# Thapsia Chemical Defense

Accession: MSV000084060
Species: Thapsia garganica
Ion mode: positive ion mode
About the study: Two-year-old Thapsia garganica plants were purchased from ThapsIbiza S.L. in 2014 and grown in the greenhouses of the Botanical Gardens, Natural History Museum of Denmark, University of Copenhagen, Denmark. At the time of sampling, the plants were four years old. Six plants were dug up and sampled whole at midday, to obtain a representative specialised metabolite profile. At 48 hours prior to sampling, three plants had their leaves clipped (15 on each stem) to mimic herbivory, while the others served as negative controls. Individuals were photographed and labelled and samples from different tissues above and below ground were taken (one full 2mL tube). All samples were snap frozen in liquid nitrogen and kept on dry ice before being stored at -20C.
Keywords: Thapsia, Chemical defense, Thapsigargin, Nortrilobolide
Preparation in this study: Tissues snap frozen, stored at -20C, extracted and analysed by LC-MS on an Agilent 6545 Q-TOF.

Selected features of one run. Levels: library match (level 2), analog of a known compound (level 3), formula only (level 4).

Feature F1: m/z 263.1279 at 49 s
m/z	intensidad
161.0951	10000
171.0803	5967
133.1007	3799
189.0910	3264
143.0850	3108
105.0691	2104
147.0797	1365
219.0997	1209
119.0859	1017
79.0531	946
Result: The ion is C15H19O4+. Estimated probability 1.00.
Fragment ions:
- 189.0910: C12H13O2+ (C3H6O2 lost)
- 171.0803: C12H11O+ (C3H8O3 lost)
- 161.0951: C11H13O+
- 147.0797: C10H11O+
- 143.0850: C11H11+
- 133.1007: C10H13+
- 119.0859: C9H11+
- 105.0691: C8H9+
- 79.0531: C6H7+

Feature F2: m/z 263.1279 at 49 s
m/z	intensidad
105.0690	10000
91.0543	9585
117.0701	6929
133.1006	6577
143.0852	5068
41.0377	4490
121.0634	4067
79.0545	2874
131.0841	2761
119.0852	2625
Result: Likely formula C15H18O4 ([M+H]+, ion C15H19O4+). Estimated probability 0.92.
Fragment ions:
- 143.0852: C11H11+
- 133.1006: C10H13+
- 119.0852: C9H11+
- 117.0701: C9H9+
- 105.0690: C8H9+
- 91.0543: C7H7+
- 79.0545: C6H7+
- 41.0377: C3H5+

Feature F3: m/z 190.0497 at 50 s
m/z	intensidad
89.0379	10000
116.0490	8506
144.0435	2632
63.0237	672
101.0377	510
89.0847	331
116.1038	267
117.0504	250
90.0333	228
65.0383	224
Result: Neutral formula C10H7NO3 ([M+H]+); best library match Kynurenic acid, SMILES O=C(O)c1cc(=O)c2ccccc2[nH]1. (Organoheterocyclic compounds > Quinolines and derivatives).
Fragment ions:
- 144.0435: C9H6NO+ (CH2O2 lost)
- 116.0490: C8H6N+ (C2H2O3 lost)
- 101.0377: C8H5+ (C2H3NO3 lost)
- 90.0333: C6H4N+
- 89.0379: C7H5+
- 65.0383: C5H5+
- 63.0237: C5H3+

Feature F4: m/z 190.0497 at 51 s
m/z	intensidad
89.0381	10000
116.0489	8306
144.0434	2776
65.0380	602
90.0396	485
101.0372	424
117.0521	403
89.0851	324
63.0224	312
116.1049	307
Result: Neutral formula C10H7NO3 ([M+H]+); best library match Kynurenic acid, SMILES O=C(O)c1cc(=O)c2ccccc2[nH]1. Compound class: Organoheterocyclic compounds > Quinolines and derivatives.
Fragment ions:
- 144.0434: C9H6NO+ (CH2O2 lost)
- 116.0489: C8H6N+ (C2H2O3 lost)
- 89.0381: C7H5+
- 65.0380: C5H5+
- 63.0224: C5H3+

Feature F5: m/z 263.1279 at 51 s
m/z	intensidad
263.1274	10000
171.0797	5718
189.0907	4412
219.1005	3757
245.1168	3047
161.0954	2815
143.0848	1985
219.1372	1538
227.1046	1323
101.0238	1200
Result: The ion is C15H19O4+. Estimated probability 1.00.
Fragment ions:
- 263.1274: precursor
- 245.1168: C15H17O3+ (H2O lost)
- 219.1372: C14H19O2+ (CO2 lost)
- 219.1005: C13H15O3+ (C2H4O lost)
- 189.0907: C12H13O2+ (C3H6O2 lost)
- 171.0797: C12H11O+ (C3H8O3 lost)
- 161.0954: C11H13O+
- 143.0848: C11H11+
- 101.0238: C4H5O3+

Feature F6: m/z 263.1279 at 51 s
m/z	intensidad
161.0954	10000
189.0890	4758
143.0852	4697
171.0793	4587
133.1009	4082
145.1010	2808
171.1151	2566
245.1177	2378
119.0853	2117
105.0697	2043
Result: The ion is C15H19O4+. Estimated probability 1.00.
Fragment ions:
- 245.1177: C15H17O3+ (H2O lost)
- 171.0793: C12H11O+ (C3H8O3 lost)
- 161.0954: C11H13O+
- 145.1010: C11H13+
- 143.0852: C11H11+
- 133.1009: C10H13+
- 119.0853: C9H11+
- 105.0697: C8H9+

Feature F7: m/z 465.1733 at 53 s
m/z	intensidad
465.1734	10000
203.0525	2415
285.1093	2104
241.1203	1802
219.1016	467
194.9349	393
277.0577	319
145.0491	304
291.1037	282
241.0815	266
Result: Likely formula C21H30O10 ([M+Na]+, ion C21H30NaO10+). Estimated probability 0.91.
Fragment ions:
- 465.1734: precursor
- 291.1037: C10H20NaO8+
- 285.1093: C15H18NaO4+
- 241.1203: C14H18NaO2+
- 219.1016: C13H15O3+
- 203.0525: C6H12NaO6+
- 145.0491: C6H9O4+

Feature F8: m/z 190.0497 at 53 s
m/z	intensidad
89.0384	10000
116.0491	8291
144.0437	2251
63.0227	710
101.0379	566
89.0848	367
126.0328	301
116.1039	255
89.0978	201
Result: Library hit: Kynurenic acid; C10H7NO3; [M+H]+; O=C(O)c1cc(=O)c2ccccc2[nH]1. Belongs to Organoheterocyclic compounds > Quinolines and derivatives.
Fragment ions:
- 144.0437: C9H6NO+ (CH2O2 lost)
- 116.0491: C8H6N+ (C2H2O3 lost)
- 101.0379: C8H5+ (C2H3NO3 lost)
- 89.0384: C7H5+
- 63.0227: C5H3+

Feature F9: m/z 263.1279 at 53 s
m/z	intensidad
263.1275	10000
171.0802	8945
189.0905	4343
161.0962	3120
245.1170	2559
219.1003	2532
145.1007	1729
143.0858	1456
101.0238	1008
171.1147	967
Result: The ion is C15H19O4+. Estimated probability 1.00.
Fragment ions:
- 263.1275: precursor
- 245.1170: C15H17O3+ (H2O lost)
- 219.1003: C13H15O3+ (C2H4O lost)
- 189.0905: C12H13O2+ (C3H6O2 lost)
- 171.0802: C12H11O+ (C3H8O3 lost)
- 161.0962: C11H13O+
- 145.1007: C11H13+
- 143.0858: C11H11+
- 101.0238: C4H5O3+

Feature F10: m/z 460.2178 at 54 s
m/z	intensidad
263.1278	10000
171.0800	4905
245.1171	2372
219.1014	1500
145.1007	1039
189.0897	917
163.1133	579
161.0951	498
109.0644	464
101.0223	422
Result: Likely formula C21H30O10 ([M+NH4]+, ion C21H34NO10+). Estimated probability 0.97.
Fragment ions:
- 263.1278: C15H19O4+
- 245.1171: C15H17O3+
- 219.1014: C13H15O3+
- 189.0897: C12H13O2+
- 171.0800: C12H11O+
- 161.0951: C11H13O+
- 145.1007: C11H13+
- 109.0644: C7H9O+
- 101.0223: C4H5O3+

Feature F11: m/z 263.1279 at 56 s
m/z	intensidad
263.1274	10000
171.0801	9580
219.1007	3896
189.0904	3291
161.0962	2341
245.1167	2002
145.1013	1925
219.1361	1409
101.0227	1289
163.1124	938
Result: The ion is C15H19O4+. Estimated probability 1.00.
Fragment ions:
- 263.1274: precursor
- 245.1167: C15H17O3+ (H2O lost)
- 219.1007: C13H15O3+ (C2H4O lost)
- 189.0904: C12H13O2+ (C3H6O2 lost)
- 171.0801: C12H11O+ (C3H8O3 lost)
- 161.0962: C11H13O+
- 145.1013: C11H13+
- 101.0227: C4H5O3+

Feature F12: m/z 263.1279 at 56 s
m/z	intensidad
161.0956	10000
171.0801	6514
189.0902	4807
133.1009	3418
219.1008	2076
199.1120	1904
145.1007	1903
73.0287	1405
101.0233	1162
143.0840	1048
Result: The ion is C15H19O4+. Estimated probability 1.00.
Fragment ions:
- 219.1008: C13H15O3+ (C2H4O lost)
- 199.1120: C14H15O+ (CH2O2 + H2O lost)
- 189.0902: C12H13O2+ (C3H6O2 lost)
- 171.0801: C12H11O+ (C3H8O3 lost)
- 161.0956: C11H13O+
- 145.1007: C11H13+
- 133.1009: C10H13+
- 101.0233: C4H5O3+
- 73.0287: C3H5O2+

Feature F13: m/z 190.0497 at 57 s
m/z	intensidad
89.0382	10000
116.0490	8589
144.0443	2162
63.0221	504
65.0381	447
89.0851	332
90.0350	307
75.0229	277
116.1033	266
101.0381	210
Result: Putatively Kynurenic acid (C10H7NO3, [M+H]+): O=C(O)c1cc(=O)c2ccccc2[nH]1. (Organoheterocyclic compounds > Quinolines and derivatives).
Fragment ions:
- 144.0443: C9H6NO+ (CH2O2 lost)
- 116.0490: C8H6N+ (C2H2O3 lost)
- 101.0381: C8H5+ (C2H3NO3 lost)
- 89.0382: C7H5+
- 65.0381: C5H5+
- 63.0221: C5H3+

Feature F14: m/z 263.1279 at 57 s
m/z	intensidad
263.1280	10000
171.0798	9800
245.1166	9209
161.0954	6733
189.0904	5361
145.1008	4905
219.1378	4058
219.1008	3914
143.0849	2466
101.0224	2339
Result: The ion is C15H19O4+. Estimated probability 1.00.
Fragment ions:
- 263.1280: precursor
- 245.1166: C15H17O3+ (H2O lost)
- 219.1378: C14H19O2+ (CO2 lost)
- 219.1008: C13H15O3+ (C2H4O lost)
- 189.0904: C12H13O2+ (C3H6O2 lost)
- 171.0798: C12H11O+ (C3H8O3 lost)
- 161.0954: C11H13O+
- 145.1008: C11H13+
- 143.0849: C11H11+
- 101.0224: C4H5O3+

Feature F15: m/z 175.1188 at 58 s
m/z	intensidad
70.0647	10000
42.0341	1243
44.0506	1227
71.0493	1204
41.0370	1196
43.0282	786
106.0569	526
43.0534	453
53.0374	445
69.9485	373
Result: Likely formula C6H14N4O2 ([M+H]+, ion C6H15N4O2+). Class: Carboxylic acids and derivatives. Estimated probability 0.95.
Possible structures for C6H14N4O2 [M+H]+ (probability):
- Arginine, NC(N)=NCCCC(N)C(=O)O, p=0.39
- something else, p=0.61
Fragment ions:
- 71.0493: C4H7O+
- 70.0647: C4H8N+
- 43.0534: C3H7+
- 42.0341: C2H4N+

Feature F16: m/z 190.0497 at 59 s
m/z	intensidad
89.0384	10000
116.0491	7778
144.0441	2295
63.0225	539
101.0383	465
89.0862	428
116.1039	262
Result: Kynurenic acid, C10H7NO3, [M+H]+, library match (level 2). SMILES O=C(O)c1cc(=O)c2ccccc2[nH]1. (Organoheterocyclic compounds / Quinolines and derivatives).
Fragment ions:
- 144.0441: C9H6NO+ (CH2O2 lost)
- 116.0491: C8H6N+ (C2H2O3 lost)
- 101.0383: C8H5+ (C2H3NO3 lost)
- 89.0384: C7H5+
- 63.0225: C5H3+

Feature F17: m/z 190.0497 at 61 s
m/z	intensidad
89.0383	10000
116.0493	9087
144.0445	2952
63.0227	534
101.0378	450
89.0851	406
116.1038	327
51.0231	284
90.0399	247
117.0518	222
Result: Putatively Kynurenic acid (C10H7NO3, [M+H]+): O=C(O)c1cc(=O)c2ccccc2[nH]1. Compound class: Quinolines and derivatives.
Fragment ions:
- 144.0445: C9H6NO+ (CH2O2 lost)
- 116.0493: C8H6N+ (C2H2O3 lost)
- 101.0378: C8H5+ (C2H3NO3 lost)
- 89.0383: C7H5+
- 63.0227: C5H3+

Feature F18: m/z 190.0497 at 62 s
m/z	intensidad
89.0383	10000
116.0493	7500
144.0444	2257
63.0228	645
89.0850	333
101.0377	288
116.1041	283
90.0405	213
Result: Putatively Kynurenic acid (C10H7NO3, [M+H]+): O=C(O)c1cc(=O)c2ccccc2[nH]1. Compound class: Organoheterocyclic compounds / Quinolines and derivatives.
Fragment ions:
- 144.0444: C9H6NO+ (CH2O2 lost)
- 116.0493: C8H6N+ (C2H2O3 lost)
- 101.0377: C8H5+ (C2H3NO3 lost)
- 89.0383: C7H5+
- 63.0228: C5H3+

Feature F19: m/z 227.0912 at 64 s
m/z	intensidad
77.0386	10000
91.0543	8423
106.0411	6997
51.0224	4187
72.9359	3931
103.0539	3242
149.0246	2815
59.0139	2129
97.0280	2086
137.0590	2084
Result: The ion is C11H15O5+. Estimated probability 0.91.
Fragment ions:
- 137.0590: C8H9O2+ (C3H6O3 lost)
- 106.0411: C7H6O+•
- 103.0539: C8H7+
- 97.0280: C5H5O2+
- 91.0543: C7H7+
- 77.0386: C6H5+
- 51.0224: C4H3+

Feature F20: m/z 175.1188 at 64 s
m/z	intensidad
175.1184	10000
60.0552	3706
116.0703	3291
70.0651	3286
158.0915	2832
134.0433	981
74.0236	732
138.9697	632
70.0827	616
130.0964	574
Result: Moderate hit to Arginine, N=C(N)NCCCC(N)C(=O)O; C6H14N4O2 as [M+H]+. The formula is firmer than the structure. Belongs to Carboxylic acids and derivatives.
Fragment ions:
- 175.1184: precursor
- 158.0915: C6H12N3O2+ (NH3 lost)
- 130.0964: C5H12N3O+ (CH3NO lost)
- 116.0703: C5H10NO2+ (CH5N3 lost)
- 70.0651: C4H8N+

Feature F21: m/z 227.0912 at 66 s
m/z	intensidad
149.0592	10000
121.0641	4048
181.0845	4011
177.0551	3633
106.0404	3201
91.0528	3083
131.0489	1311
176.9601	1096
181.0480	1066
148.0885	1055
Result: The ion is C11H15O5+. Estimated probability 1.00.
Possible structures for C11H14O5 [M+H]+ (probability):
- Genipin, COC(=O)C1=COC(O)C2C(CO)=CCC12, p=0.22
- something else, p=0.78
Fragment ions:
- 181.0845: C10H13O3+ (CH2O2 lost)
- 177.0551: C10H9O3+ (CH6O2 lost)
- 149.0592: C9H9O2+ (C2H6O3 lost)
- 148.0885: C10H12O+•
- 131.0489: C9H7O+ (C2H8O4 lost)
- 121.0641: C8H9O+
- 106.0404: C7H6O+•

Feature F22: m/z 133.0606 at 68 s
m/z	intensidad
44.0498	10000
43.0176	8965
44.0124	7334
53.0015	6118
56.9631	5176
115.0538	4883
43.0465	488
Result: Likely formula C4H8N2O3 ([M+H]+, ion C4H9N2O3+). Estimated probability 0.96.
Fragment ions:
- 53.0015: C3HO+ (CH8N2O2 lost)
- 44.0498: C2H6N+ (C2H3NO3 lost)
- 44.0124: CH2NO+ (C3H7NO2 lost)
- 43.0176: C2H3O+ (C2H6N2O2 lost)

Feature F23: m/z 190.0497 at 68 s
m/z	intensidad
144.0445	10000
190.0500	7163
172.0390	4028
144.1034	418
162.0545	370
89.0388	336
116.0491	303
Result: The ion is C10H8NO3+. Estimated probability 1.00.
Fragment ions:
- 190.0500: precursor
- 172.0390: C10H6NO2+ (H2O lost)
- 144.0445: C9H6NO+ (CH2O2 lost)

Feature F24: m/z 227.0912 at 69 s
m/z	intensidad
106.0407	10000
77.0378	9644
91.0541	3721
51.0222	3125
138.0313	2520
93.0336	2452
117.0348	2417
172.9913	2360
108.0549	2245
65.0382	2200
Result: The ion is C11H15O5+. Estimated probability 0.98.
Fragment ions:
- 138.0313: C7H6O3+•
- 106.0407: C7H6O+•
- 93.0336: C6H5O+
- 91.0541: C7H7+
- 77.0378: C6H5+
- 65.0382: C5H5+
- 51.0222: C4H3+

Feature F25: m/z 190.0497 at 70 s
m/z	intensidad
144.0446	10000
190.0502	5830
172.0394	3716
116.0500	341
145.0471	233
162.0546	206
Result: The ion is C10H8NO3+. Estimated probability 1.00.
Fragment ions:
- 190.0502: precursor
- 172.0394: C10H6NO2+ (H2O lost)
- 144.0446: C9H6NO+ (CH2O2 lost)

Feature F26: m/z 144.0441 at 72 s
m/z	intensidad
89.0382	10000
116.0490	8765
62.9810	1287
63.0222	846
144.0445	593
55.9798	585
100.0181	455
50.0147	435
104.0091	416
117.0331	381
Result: The ion is C9H6NO+. May be an in-source fragment. Estimated probability 1.00.
Fragment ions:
- 144.0445: precursor
- 116.0490: C8H6N+ (CO lost)
- 89.0382: C7H5+ (C2HNO lost)
- 63.0222: C5H3+ (C4H3NO lost)

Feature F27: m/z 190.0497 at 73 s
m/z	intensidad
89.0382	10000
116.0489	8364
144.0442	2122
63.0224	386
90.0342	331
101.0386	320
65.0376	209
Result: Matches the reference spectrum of Kynurenic acid. Formula C10H7NO3, ion [M+H]+, structure [nH]1c(C(=O)O)cc(=O)c2ccccc12. Compound class: Organoheterocyclic compounds / Quinolines and derivatives.
Fragment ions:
- 144.0442: C9H6NO+ (CH2O2 lost)
- 116.0489: C8H6N+ (C2H2O3 lost)
- 101.0386: C8H5+ (C2H3NO3 lost)
- 90.0342: C6H4N+
- 89.0382: C7H5+
- 65.0376: C5H5+
- 63.0224: C5H3+

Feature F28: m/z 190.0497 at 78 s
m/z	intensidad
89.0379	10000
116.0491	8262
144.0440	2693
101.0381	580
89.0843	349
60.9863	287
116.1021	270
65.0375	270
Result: Level 2: Kynurenic acid | C10H7NO3 | [M+H]+ | O=C(O)c1cc(=O)c2ccccc2[nH]1. (Organoheterocyclic compounds > Quinolines and derivatives).
Fragment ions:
- 144.0440: C9H6NO+ (CH2O2 lost)
- 116.0491: C8H6N+ (C2H2O3 lost)
- 101.0381: C8H5+ (C2H3NO3 lost)
- 89.0379: C7H5+
- 65.0375: C5H5+

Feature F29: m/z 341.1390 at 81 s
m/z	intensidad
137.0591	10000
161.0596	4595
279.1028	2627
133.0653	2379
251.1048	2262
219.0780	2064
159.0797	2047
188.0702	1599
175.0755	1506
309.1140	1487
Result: The ion is C20H21O5+. May be an in-source fragment. Estimated probability 1.00.
Fragment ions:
- 175.0755: C11H11O2+
- 161.0596: C10H9O2+
- 159.0797: C11H11O+
- 137.0591: C8H9O2+
- 133.0653: C9H9O+

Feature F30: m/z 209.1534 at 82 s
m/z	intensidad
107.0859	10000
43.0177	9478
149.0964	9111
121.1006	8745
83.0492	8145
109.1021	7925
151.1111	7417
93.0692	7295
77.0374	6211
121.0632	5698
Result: The ion is C13H21O2+. Estimated probability 1.00.
Possible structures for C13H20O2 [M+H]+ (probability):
- CC(=O)C=CC12OC1(C)CCCC2(C)C, p=0.05
- 2,5,5,8a-tetramethyl-7,8-dihydro-6H-chromen-3-one, CC1OC2(C)CCCC(C)(C)C2=CC1=O, p=0.05
- CC1=CC(=O)CC(C)(C)C1C=CC(C)O, p=0.03
- something else, p=0.87
Fragment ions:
- 151.1111: C10H15O+ (C3H6O lost)
- 149.0964: C10H13O+ (C3H8O lost)
- 121.1006: C9H13+ (C4H8O2 lost)
- 107.0859: C8H11+
- 93.0692: C7H9+
- 83.0492: C5H7O+
- 43.0177: C2H3O+

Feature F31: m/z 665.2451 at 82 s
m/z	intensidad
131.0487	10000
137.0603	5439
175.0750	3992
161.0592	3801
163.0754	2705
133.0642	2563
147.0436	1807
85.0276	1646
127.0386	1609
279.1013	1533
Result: The ion is C32H41O15+. Estimated probability 0.91.
Fragment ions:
- 279.1013: C18H15O3+
- 175.0750: C11H11O2+
- 163.0754: C10H11O2+
- 161.0592: C10H9O2+
- 147.0436: C9H7O2+
- 137.0603: C8H9O2+
- 133.0642: C9H9O+
- 131.0487: C9H7O+
- 127.0386: C6H7O3+
- 85.0276: C4H5O2+

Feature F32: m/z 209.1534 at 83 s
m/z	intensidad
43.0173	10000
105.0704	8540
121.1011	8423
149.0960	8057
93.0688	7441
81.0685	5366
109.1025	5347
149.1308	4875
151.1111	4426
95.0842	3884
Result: The ion is C13H21O2+. Estimated probability 1.00.
Fragment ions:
- 151.1111: C10H15O+ (C3H6O lost)
- 149.0960: C10H13O+ (C3H8O lost)
- 121.1011: C9H13+ (C4H8O2 lost)
- 105.0704: C8H9+
- 93.0688: C7H9+
- 43.0173: C2H3O+

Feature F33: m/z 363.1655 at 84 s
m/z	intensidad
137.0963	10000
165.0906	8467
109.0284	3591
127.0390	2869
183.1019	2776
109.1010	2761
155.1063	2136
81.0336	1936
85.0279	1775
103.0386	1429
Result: Likely formula C16H26O9 ([M+H]+, ion C16H27O9+). Estimated probability 0.96.
Fragment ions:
- 183.1019: C10H15O3+
- 165.0906: C10H13O2+
- 155.1063: C9H15O2+
- 137.0963: C9H13O+
- 127.0390: C6H7O3+
- 109.1010: C8H13+
- 109.0284: C6H5O2+
- 103.0386: C4H7O3+
- 85.0279: C4H5O2+
- 81.0336: C5H5O+

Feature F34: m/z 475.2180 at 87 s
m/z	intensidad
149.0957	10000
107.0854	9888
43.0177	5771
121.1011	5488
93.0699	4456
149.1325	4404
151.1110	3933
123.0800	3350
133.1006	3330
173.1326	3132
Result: The ion is C22H35O11+. Estimated probability 0.94.
Fragment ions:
- 173.1326: C13H17+
- 151.1110: C10H15O+
- 149.1325: C11H17+
- 149.0957: C10H13O+
- 133.1006: C10H13+
- 123.0800: C8H11O+
- 121.1011: C9H13+
- 107.0854: C8H11+
- 93.0699: C7H9+
- 43.0177: C2H3O+

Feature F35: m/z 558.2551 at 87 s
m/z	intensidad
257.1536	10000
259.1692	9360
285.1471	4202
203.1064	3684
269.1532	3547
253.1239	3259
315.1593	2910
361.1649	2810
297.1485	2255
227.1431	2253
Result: Likely formula C26H36O12 ([M+NH4]+, ion C26H40NO12+). Estimated probability 0.94.
Fragment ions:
- 361.1649: C20H25O6+
- 315.1593: C19H23O4+
- 297.1485: C19H21O3+
- 285.1471: C18H21O3+
- 269.1532: C18H21O2+
- 259.1692: C17H23O2+
- 257.1536: C17H21O2+
- 227.1431: C16H19O+
- 203.1064: C13H15O2+

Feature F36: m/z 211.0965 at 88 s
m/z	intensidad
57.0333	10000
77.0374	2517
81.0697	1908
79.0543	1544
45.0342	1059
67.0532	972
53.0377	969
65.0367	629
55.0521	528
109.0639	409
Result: The ion is C11H15O4+. Estimated probability 0.98.
Fragment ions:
- 109.0639: C7H9O+
- 81.0697: C6H9+
- 79.0543: C6H7+
- 77.0374: C6H5+
- 67.0532: C5H7+
- 57.0333: C3H5O+
- 53.0377: C4H5+
- 45.0342: C2H5O+

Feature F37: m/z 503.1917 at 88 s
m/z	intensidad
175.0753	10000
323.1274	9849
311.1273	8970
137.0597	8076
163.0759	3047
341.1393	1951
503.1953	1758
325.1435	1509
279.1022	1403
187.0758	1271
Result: The ion is C26H31O10+. Estimated probability 1.00.
Fragment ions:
- 503.1953: precursor
- 325.1435: C20H21O4+
- 323.1274: C20H19O4+
- 311.1273: C19H19O4+
- 187.0758: C12H11O2+
- 175.0753: C11H11O2+
- 163.0759: C10H11O2+
- 137.0597: C8H9O2+

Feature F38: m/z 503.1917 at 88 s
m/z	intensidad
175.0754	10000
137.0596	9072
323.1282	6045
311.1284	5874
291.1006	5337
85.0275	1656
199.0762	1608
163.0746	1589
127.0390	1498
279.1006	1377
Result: The ion is C26H31O10+. Estimated probability 1.00.
Fragment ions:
- 323.1282: C20H19O4+
- 311.1284: C19H19O4+
- 291.1006: C19H15O3+
- 279.1006: C18H15O3+
- 175.0754: C11H11O2+
- 163.0746: C10H11O2+
- 137.0596: C8H9O2+
- 127.0390: C6H7O3+
- 85.0275: C4H5O2+
